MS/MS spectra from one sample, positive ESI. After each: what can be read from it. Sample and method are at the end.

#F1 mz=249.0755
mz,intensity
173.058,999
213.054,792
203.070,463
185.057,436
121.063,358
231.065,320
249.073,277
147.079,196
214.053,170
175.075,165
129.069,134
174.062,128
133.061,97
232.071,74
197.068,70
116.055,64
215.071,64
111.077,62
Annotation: Ion formula C13H13O5+; adduct and structure open. (p = 0.99). Observed at 148 s.
Peaks: 249.073: C13H13O5+ (precursor); 231.065: C13H11O4+; 213.054: C13H9O3+; 203.070: C12H11O3+; 175.075: C11H11O2+; 173.058: C11H9O2+; 147.079: C10H11O+; 129.069: C10H9+; 121.063: C8H9O+

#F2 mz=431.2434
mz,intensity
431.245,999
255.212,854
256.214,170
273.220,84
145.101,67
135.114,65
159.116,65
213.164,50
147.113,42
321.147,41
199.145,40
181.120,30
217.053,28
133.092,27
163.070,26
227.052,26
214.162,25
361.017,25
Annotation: Ion formula C25H35O6+; adduct and structure open. Class: Steroids and steroid derivatives. (p = 0.98). Observed at 208 s.
Peaks: 431.245: C25H35O6+ (precursor); 273.220: C19H29O+; 255.212: C19H27+; 213.164: C16H21+; 199.145: C15H19+; 159.116: C12H15+; 145.101: C11H13+
Ranked candidates for C25H38O8 [M+H-2H2O]+: Androsterone glucuronide, CC12CCC3C(CCC4CC(OC5OC(C(=O)O)C(O)C(O)C5O)CCC43C)C1CCC2=O 30%; something else 70%

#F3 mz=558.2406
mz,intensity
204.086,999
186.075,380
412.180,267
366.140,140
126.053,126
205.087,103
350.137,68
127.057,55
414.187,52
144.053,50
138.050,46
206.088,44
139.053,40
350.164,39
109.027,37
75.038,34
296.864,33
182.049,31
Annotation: Likely formula C22H39NO15 ([M+H]+, ion C22H40NO15+). (p = 0.93). Observed at 41 s.
Peaks: 412.180: C16H30NO11+; 366.140: C14H24NO10+; 204.086: C8H14NO5+; 186.075: C8H12NO4+; 126.053: C6H8NO2+

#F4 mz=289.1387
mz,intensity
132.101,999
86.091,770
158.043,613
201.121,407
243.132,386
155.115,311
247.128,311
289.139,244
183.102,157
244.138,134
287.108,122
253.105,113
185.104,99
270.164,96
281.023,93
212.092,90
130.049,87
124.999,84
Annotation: Likely formula C12H20N2O6 ([M+H]+, ion C12H21N2O6+). Class: Carboxylic acids and derivatives. (p = 0.91). Observed at 137 s.
Peaks: 289.139: C12H21N2O6+ (precursor); 247.128: C10H19N2O5+; 243.132: C11H19N2O4+; 212.092: C10H14NO4+; 201.121: C9H17N2O3+; 183.102: C10H15O3+; 158.043: C6H8NO4+; 132.101: C6H14NO2+; 130.049: C5H8NO3+

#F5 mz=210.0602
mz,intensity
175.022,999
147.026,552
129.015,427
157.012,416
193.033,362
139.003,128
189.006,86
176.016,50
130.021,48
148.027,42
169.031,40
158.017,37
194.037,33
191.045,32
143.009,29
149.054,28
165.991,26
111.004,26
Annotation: Ion formula C6H12NO7+; adduct and structure open. Another ion of the same compound would help confirm this. (p = 0.95). Observed at 19 s.
Peaks: 193.033: C6H9O7+; 175.022: C6H7O6+; 157.012: C6H5O5+

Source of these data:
Species: Homo sapiens
Instrument: maXis
Study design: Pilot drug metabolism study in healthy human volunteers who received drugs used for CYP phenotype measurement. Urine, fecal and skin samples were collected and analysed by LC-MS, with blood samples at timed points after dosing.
Material: urine
Clinical group: healthy
Dataset: DrugMetabolism
MassIVE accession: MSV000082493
